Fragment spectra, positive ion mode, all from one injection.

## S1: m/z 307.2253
55.0547 <24> C4H7+, 67.0544 <36> C5H7+, 69.0701 <24> C5H9+, 71.0857 <28>, 79.0542 <28> C6H7+, 81.0699 <63> C6H9+, 93.0696 <45> C7H9+, 95.0491 <35> C6H7O+,
95.0854 <48> C7H11+, 105.0698 <35> C8H9+, 107.0853 <31> C8H11+, 109.0649 <32> C7H9O+, 119.0855 <34> C9H11+, 121.0645 <30> C8H9O+, 121.1010 <27> C9H13+, 147.0438 <100>,
147.1167 <28> C11H15+, 151.1111 <42> C10H15O+, 159.1165 <33> C12H15+, 275.1992 <51> C18H27O2+, 289.1783 <49>, 307.2279 <52> precursor
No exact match. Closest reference: FA 18:3;O2 ([M+H-H2O]+ 293.2111), shifted by +14.0157 (+CH2). 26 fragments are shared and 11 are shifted. That gives C19H31O3+. Most simply one more CH2 (methylated form or homolog), position undetermined. Treat the relationship as a lead only. Retention time: 263 s.

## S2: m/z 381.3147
81.0699 <18> C6H9+, 93.0699 <12> C7H9+, 95.0854 <17> C7H11+, 105.0698 <10> C8H9+, 107.0854 <15> C8H11+, 109.1011 <22> C8H13+, 119.0855 <8> C9H11+, 121.1010 <10> C9H13+,
131.0855 <9> C10H11+, 133.1011 <11> C10H13+, 145.1008 <18> C11H13+, 147.1167 <9> C11H15+, 157.1011 <9> C12H13+, 159.1166 <19> C12H15+, 161.1323 <9> C12H17+, 201.1635 <8> C15H21+,
213.1640 <14> C16H21+, 227.1790 <14> C17H23+, 253.1960 <10>, 255.2101 <13> C19H27+, 363.3015 <14>, 381.3154 <100> precursor
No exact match. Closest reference: 24-oxocholesterol (LMST01010133), CC(C)C(=O)CCC(C)C1CCC2C3CC=C4CC(O)CCC4(C)C3CCC12C ([M+H-H2O]+ 383.3308), shifted by -2.0157 (-H2). (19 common, 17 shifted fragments) Ion formula C27H41O+. The link is tentative. Retention time: 266 s.

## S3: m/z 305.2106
67.0545 <25> C5H7+, 69.0700 <16> C5H9+, 81.0699 <32> C6H9+, 83.0855 <20> C6H11+, 93.0698 <25> C7H9+, 95.0853 <35> C7H11+, 105.0696 <27> C8H9+, 107.0854 <22> C8H11+,
109.1011 <23> C8H13+, 119.0852 <39> C9H11+, 121.1011 <23> C9H13+, 131.0856 <15> C10H11+, 133.1009 <22> C10H13+, 147.1167 <16> C11H15+, 149.0963 <14> C10H13O+, 180.1016 <29>,
181.1041 <16>, 193.1224 <20> C12H17O2+, 277.1795 <15>, 287.1636 <16>, 287.1999 <36> C19H27O2+, 305.2108 <100> precursor
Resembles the [M+H-H2O]+ spectrum of FA 18:4;O (m/z 275.2006); the precursor differs by +CH2O. (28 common, 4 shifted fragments) That gives C19H29O3+. The link is tentative. Retention time: 268 s.

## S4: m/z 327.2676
81.0699 <15> C6H9+, 93.0697 <16> C7H9+, 95.0854 <20> C7H11+, 105.0695 <11> C8H9+, 107.0854 <16> C8H11+, 109.1010 <15> C8H13+, 119.0853 <14> C9H11+, 121.1010 <11> C9H13+,
133.1010 <10> C10H13+, 135.1166 <20> C10H15+, 145.1011 <12> C11H13+, 147.1165 <27> C11H15+, 149.1322 <14> C11H17+, 159.1168 <25> C12H15+, 161.1322 <19> C12H17+, 173.1325 <11> C13H17+,
199.1477 <16> C15H19+, 201.1631 <10> C15H21+, 213.1635 <19> C16H21+, 253.0848 <14>, 309.2567 <71> C23H33+, 327.2672 <100> precursor
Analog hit: Lithocholic acid | CC(CCC(=O)O)C1CCC2C3CCC4CC(O)CCC4(C)C3CCC12C | [M+H-2H2O]+ | delta -14.0157 | -CH2. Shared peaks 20, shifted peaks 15. That gives C23H35O+. The scaffold is a hypothesis. Retention time: 272 s.

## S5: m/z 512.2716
70.0652 <2> C4H8N+, 84.0804 <2> C5H10N+, 86.0960 <4> C5H12N+, 95.0851 <2> C7H11+, 107.0856 <1>, 121.1011 <1> C9H13+, 138.0527 <9> C5H9NNaO2+, 154.0836 <2> C6H13NNaO2+,
189.0522 <7> C9H10NaO3+, 234.1481 <1>, 256.1297 <10>, 267.1678 <2> C12H24N2NaO3+, 283.1411 <2> C15H20N2NaO2+, 302.1353 <28>, 303.1379 <3>, 340.8958 <1>,
364.2191 <2> C17H31N3NaO4+, 369.2140 <21> C20H30N2NaO3+, 397.2080 <3> C21H30N2NaO4+, 415.2193 <35> C21H32N2NaO5+, 416.2206 <2>, 512.2701 <100> precursor
C26H39N3NaO6+; most likely C26H39N3O6 as [M+Na]+. No structure assigned. Likely class: Carboxylic acids and derivatives. Estimated probability 0.96. Retention time: 272 s.

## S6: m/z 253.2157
55.0548 <21> C4H7+, 67.0544 <47> C5H7+, 69.0702 <55> C5H9+, 79.0544 <28> C6H7+, 81.0698 <91> C6H9+, 83.0856 <71> C6H11+, 91.0541 <14> C7H7+, 93.0697 <32> C7H9+,
95.0854 <100> C7H11+, 97.1012 <31> C7H13+, 105.0701 <12> C8H9+, 107.0852 <33> C8H11+, 109.1011 <43> C8H13+, 119.0854 <24> C9H11+, 121.1011 <81> C9H13+, 123.1166 <29> C9H15+,
133.1013 <30> C10H13+, 135.1166 <68> C10H15+, 147.1163 <22>, 161.1323 <15>, 217.1956 <27> C16H25+, 253.2171 <47> precursor
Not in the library, but it fragments like FA 18:2;O offset by -44.0262 = -C2H4O. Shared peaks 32, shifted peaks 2. Likely C16H28O2, observed as [M+H]+. The formula is firmer than the structure. Retention time: 274 s.

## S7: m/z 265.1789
55.0547 <19> C4H7+, 67.0545 <28> C5H7+, 69.0700 <54> C5H9+, 79.0544 <21> C6H7+, 81.0699 <79> C6H9+, 91.0540 <20> C7H7+, 93.0699 <64> C7H9+, 95.0491 <50> C6H7O+,
95.0852 <100> C7H11+, 107.0855 <24> C8H11+, 109.1010 <47> C8H13+, 119.0854 <17> C9H11+, 121.1009 <26> C9H13+, 131.0853 <24> C10H11+, 133.1015 <25> C10H13+, 135.1164 <23> C10H15+,
137.0957 <20> C9H13O+, 145.1009 <22> C11H13+, 147.1167 <15> C11H15+, 151.1120 <25> C10H15O+, 247.1698 <15> C16H23O2+, 265.1762 <86>
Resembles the [M+H]+ spectrum of FA 18:3;O (m/z 295.2268); the precursor differs by -C2H6. (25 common, 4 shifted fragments) Formula C16H24O3, [M+H]+. The formula is firmer than the structure. Retention time: 278 s.

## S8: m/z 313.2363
67.0545 <42> C5H7+, 71.0857 <48> C5H11+, 79.0542 <26> C6H7+, 81.0698 <57> C6H9+, 83.0856 <32> C6H11+, 93.0698 <41> C7H9+, 95.0855 <53> C7H11+, 97.1011 <47> C7H13+,
99.0803 <54> C6H11O+, 107.0852 <37> C8H11+, 109.1011 <50> C8H13+, 119.0853 <29> C9H11+, 121.1011 <29> C9H13+, 125.0958 <46> C8H13O+, 133.1006 <50> C10H13+, 135.1166 <38> C10H15+,
141.1270 <96>, 161.1322 <28> C12H17+, 169.1223 <54> C10H17O2+, 189.1119 <35> C9H17O4+, 277.2156 <85> C18H29O2+, 295.2267 <100> C18H31O3+
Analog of FA 18:2;O; mass difference +15.9949, +O. 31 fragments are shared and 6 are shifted. Likely C18H32O4, observed as [M+H]+. The formula is firmer than the structure. Retention time: 287 s.

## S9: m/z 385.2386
67.0543 <5> C5H7+, 81.0698 <4> C6H9+, 93.0696 <6> C7H9+, 95.0855 <9> C7H11+, 107.0854 <5> C8H11+, 109.1011 <7> C8H13+, 119.0853 <5> C9H11+, 121.1011 <7> C9H13+,
123.0800 <4> C8H11O+, 131.0855 <4> C10H11+, 155.1066 <8> C9H15O2+, 173.0960 <11> C12H13O+, 193.1009 <4> C15H13+, 195.1166 <6> C15H15+, 207.1168 <9> C16H15+, 216.1146 <10> C14H16O2+•,
225.1274 <4> C16H17O+, 266.1647 <5>, 309.1841 <5> C21H25O2+, 323.1995 <8> C22H27O2+, 367.2266 <29> C24H31O3+, 385.2365 <100> precursor
Ion formula C24H33O4+; adduct and structure open. Estimated probability 0.97. Retention time: 291 s.

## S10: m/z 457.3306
81.0700 <10> C6H9+, 93.0699 <10> C7H9+, 95.0854 <17> C7H11+, 105.0698 <10> C8H9+, 107.0852 <19> C8H11+, 109.1009 <16> C8H13+, 119.0854 <11> C9H11+, 121.1009 <19> C9H13+,
133.1010 <10> C10H13+, 135.1169 <11> C10H15+, 145.1007 <12> C11H13+, 147.1167 <12> C11H15+, 149.0959 <100> C10H13O+, 149.1323 <10> C11H17+, 159.1167 <13> C12H15+, 161.1324 <9> C12H17+,
163.1482 <8> C12H19+, 173.1318 <13> C13H17+, 175.1485 <9> C13H19+, 187.1480 <9> C14H19+, 439.3207 <9> C29H43O3+, 457.3284 <12> precursor
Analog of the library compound (CC1(C(=O)O)CCC2(C)CCC3(C)C(=C2C1)CC(=O)C1C2(C)CCC(=O)C(C)(C)C2CCC13C); mass difference -12.0000, -C. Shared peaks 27, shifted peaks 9. Formula C29H44O4, [M+H]+. Treat the relationship as a lead only. Retention time: 292 s.

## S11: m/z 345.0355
55.0547 <4> C4H7+, 58.9955 <13> C2H3S+, 69.0703 <4>, 81.0700 <6>, 86.9902 <5> C3H3OS+, 93.0699 <5>, 95.0854 <11>, 107.0850 <4>,
109.1012 <5>, 119.0858 <5>, 121.0647 <4> C8H9O+, 121.1005 <4>, 133.1011 <4>, 161.1323 <4>, 241.0421 <39> C13H9N2OS+, 258.0038 <47> C13H8NOS2+,
299.0299 <80> C15H11N2OS2+, 300.0346 <4>, 313.1065 <4>, 321.1380 <4>, 327.2323 <4>, 345.0357 <100> precursor
C16H13N2O3S2+; most likely C16H12N2O3S2 as [M+H]+. No structure assigned. Estimated probability 0.91. Retention time: 299 s.
Possible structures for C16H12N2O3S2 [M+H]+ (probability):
  O=C(O)C1CSC(C2=NC3=CC(C=c4cc(O)ccc4=C3)S2)=N1 8%
  COc1ccc2c(ccc3nc(C4=NC(C(=O)O)CS4)sc32)c1 (in silico) 5%
  something else 87%

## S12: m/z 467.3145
81.0699 <49> C6H9+, 95.0854 <79> C7H11+, 107.0854 <57> C8H11+, 109.1011 <47> C8H13+, 119.0855 <57> C9H11+, 121.1008 <43> C9H13+, 145.1009 <68> C11H13+, 147.1166 <43> C11H15+,
159.1163 <63> C12H15+, 161.1320 <44> C12H17+, 173.1323 <75> C13H17+, 175.1482 <48> C13H19+, 185.1320 <39> C14H17+, 187.1479 <100> C14H19+, 199.1482 <47> C15H19+, 201.1638 <49> C15H21+,
233.1532 <55> C15H21O2+, 306.2126 <41>, 413.3044 <93> C27H41O3+, 414.3083 <52>, 421.3117 <51>, 467.3171 <50> precursor
Ion formula C30H43O4+; adduct and structure open. Estimated probability 1.00. Retention time: 299 s.

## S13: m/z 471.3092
81.0700 <33>, 93.0697 <24> C7H9+, 95.0854 <48> C7H11+, 105.0698 <27> C8H9+, 107.0853 <37> C8H11+, 109.1011 <30> C8H13+, 119.0854 <47> C9H11+, 121.1011 <46> C9H13+,
133.1012 <29> C10H13+, 135.1167 <24> C10H15+, 145.1008 <43> C11H13+, 147.1168 <36> C11H15+, 159.1171 <38> C12H15+, 161.1322 <24> C12H17+, 173.1323 <41> C13H17+, 175.1478 <57> C13H19+,
185.1324 <23> C14H17+, 187.1479 <65> C14H19+, 189.1637 <25> C14H21+, 407.2925 <31>, 453.2954 <24>, 471.3069 <100> precursor
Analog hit: Arjungenin | CC1(C)CCC2(C(=O)O)CCC3(C)C(=CCC4C5(C)CC(O)C(O)C(C)(CO)C5CCC43C)C2C1O | [M+H-H2O]+ | delta -16.0313 | -CH4. 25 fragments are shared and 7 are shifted. That gives C29H43O5+. The link is tentative. Retention time: 301 s.

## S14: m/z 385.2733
81.0698 <11> C6H9+, 93.0696 <11> C7H9+, 95.0855 <17> C7H11+, 101.0595 <12> C5H9O2+, 107.0852 <9> C8H11+, 109.1007 <10> C8H13+, 119.0854 <12> C9H11+, 121.1007 <14> C9H13+,
133.1004 <9> C10H13+, 145.1005 <16> C11H13+, 147.1164 <10> C11H15+, 157.1006 <13> C12H13+, 159.1170 <15> C12H15+, 161.1320 <8> C12H17+, 171.1161 <10> C13H15+, 173.1323 <16> C13H17+,
211.1480 <12> C16H19+, 251.1792 <14>, 266.2025 <15> C20H26+•, 367.2624 <76> C25H35O2+, 368.2655 <9>, 385.2733 <100> precursor
Level 3: related to the [M+H-2H2O]+ ion of Muricholic acid, CC(CCC(=O)O)C1CCC2C3C(O)C(O)C4CC(O)CCC4(C)C3CCC12C, with +C (+12.0000 Da). (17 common, 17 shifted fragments) That gives C25H37O3+. The formula is firmer than the structure. Retention time: 302 s.

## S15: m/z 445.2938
81.0700 <17> C6H9+, 95.0855 <30> C7H11+, 99.0438 <30> C5H7O2+, 105.0699 <19> C8H9+, 107.0854 <21> C8H11+, 109.0649 <17> C7H9O+, 119.0853 <17> C9H11+, 121.1009 <18> C9H13+,
133.1011 <16> C10H13+, 145.1011 <26> C11H13+, 147.1168 <19> C11H15+, 159.1167 <18> C12H15+, 165.0914 <9> C10H13O2+, 171.1159 <13> C13H15+, 173.1327 <9> C13H17+, 211.0960 <20> C11H15O4+,
215.1794 <10> C16H23+, 253.1949 <100> C19H25+, 269.1903 <24> C19H25O+, 271.2042 <70> C19H27O+, 287.1998 <18> C19H27O2+, 427.2818 <34>
Ion formula C27H41O5+; adduct and structure open. Likely class: Steroids and steroid derivatives. Estimated probability 1.00. Retention time: 305 s.

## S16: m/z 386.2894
55.0547 <5> C4H7+, 60.0811 <17> C3H10N+, 67.0544 <11> C5H7+, 69.0702 <5> C5H9+, 81.0699 <21> C6H9+, 83.0855 <25> C6H11+, 85.0285 <17> C4H5O2+, 95.0854 <68> C7H11+,
97.1011 <9> C7H13+, 109.1010 <58> C8H13+, 123.1166 <10> C9H15+, 144.1017 <7> C7H14NO2+, 145.0493 <4> C6H9O4+, 165.1635 <18> C12H21+, 183.1743 <23> C12H23O+, 229.1080 <15>,
230.1156 <5>, 231.1234 <8> C11H19O5+, 327.2163 <4> C18H31O5+, 369.2414 <3>, 386.2895 <100> precursor
Ion formula C21H40NO5+; adduct and structure open. Estimated probability 1.00. Retention time: 309 s.

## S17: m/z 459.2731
69.0701 <21> C5H9+, 81.0701 <32> C6H9+, 93.0698 <22> C7H9+, 95.0855 <53> C7H11+, 97.0649 <10> C6H9O+, 107.0855 <30> C8H11+, 109.1011 <29> C8H13+, 119.0853 <32> C9H11+,
121.1011 <22> C9H13+, 133.1008 <79> C10H13+, 145.1009 <24> C11H13+, 147.1161 <17> C11H15+, 149.1323 <10> C11H17+, 159.1169 <41> C12H15+, 161.1323 <26> C12H17+, 173.1321 <21> C13H17+,
175.1479 <22> C13H19+, 187.1483 <9> C14H19+, 199.1476 <20> C15H19+, 213.1638 <11> C16H21+, 285.1841 <100> C19H25O2+, 459.2745 <11> precursor
Ion formula C27H39O6+; adduct and structure open. Estimated probability 0.98. Retention time: 312 s.

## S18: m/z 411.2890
67.0548 <20> C5H7+, 81.0698 <39> C6H9+, 85.0649 <29> C5H9O+, 93.0702 <20> C7H9+, 95.0854 <39> C7H11+, 105.0703 <24> C8H9+, 107.0853 <31> C8H11+, 109.1011 <34> C8H13+,
119.0859 <23> C9H11+, 123.1170 <16> C9H15+, 131.0860 <20> C10H11+, 135.1172 <18> C10H15+, 145.1015 <23> C11H13+, 149.1332 <18> C11H17+, 157.1018 <24> C12H13+, 159.1164 <28> C12H15+,
161.1332 <23> C12H17+, 211.1497 <17>, 251.1791 <100> C19H23+, 269.1900 <49> C19H25O+, 271.2270 <28> C16H31O3+, 393.2774 <39> C27H37O2+
Ion formula C27H39O3+; adduct and structure open. Estimated probability 1.00. Retention time: 312 s.

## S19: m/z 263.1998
67.0545 <15> C5H7+, 69.0701 <7> C5H9+, 79.0543 <13> C6H7+, 81.0700 <31> C6H9+, 93.0699 <27> C7H9+, 95.0854 <38> C7H11+, 105.0700 <15> C8H9+, 107.0853 <39> C8H11+,
109.1011 <38> C8H13+, 119.0854 <14> C9H11+, 121.1008 <63> C9H13+, 123.1170 <16> C9H15+, 133.1010 <31> C10H13+, 135.0797 <11> C9H11O+, 135.1169 <30> C10H15+, 147.1166 <15> C11H15+,
149.1323 <23> C11H17+, 163.1476 <7> C12H19+, 203.1796 <13> C15H23+, 207.1373 <8> C13H19O2+, 245.2270 <7>, 263.2004 <100> precursor
Level 3: related to the [M+H]+ ion of b-Caryophyllene oxide, C=C1CCC2OC2(C)CCC2C1CC2(C)C, with +C2H2O (+42.0106 Da). 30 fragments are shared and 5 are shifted. So [M+H]+ of C17H26O2. Most simply an acetyl group added, position undetermined. The formula is firmer than the structure. Retention time: 315 s.

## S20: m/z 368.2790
60.0811 <14> C3H10N+, 67.0544 <4> C5H7+, 69.0701 <5> C5H9+, 81.0699 <6> C6H9+, 85.0284 <100> C4H5O2+, 95.0854 <6> C7H11+, 107.0854 <4> C8H11+, 109.1009 <5> C8H13+,
119.0852 <5> C9H11+, 123.1162 <4>, 133.1006 <5> C10H13+, 144.1012 <4>, 147.1161 <3>, 189.1635 <5> C14H21+, 368.2800 <39> precursor
CAR 14:2, C21H37NO4, [M+H]+; acylcarnitine by its class-specific fragments. Retention time: 322 s.

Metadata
Organism: Mus musculus
Instrument: Q Exactive
Preparation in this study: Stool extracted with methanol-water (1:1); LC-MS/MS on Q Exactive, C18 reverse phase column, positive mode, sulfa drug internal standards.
Strain: C57BL/6N
Treatment: MV
Extract: methanol-water (1:1)
Time: pre sleep deprivation
Latitude and longitude as deposited: 42.06 N, 87.67 W
Material: stool
Sleep: sleep deprivation
Method: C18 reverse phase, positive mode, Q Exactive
Title: ONR Primary - Stool
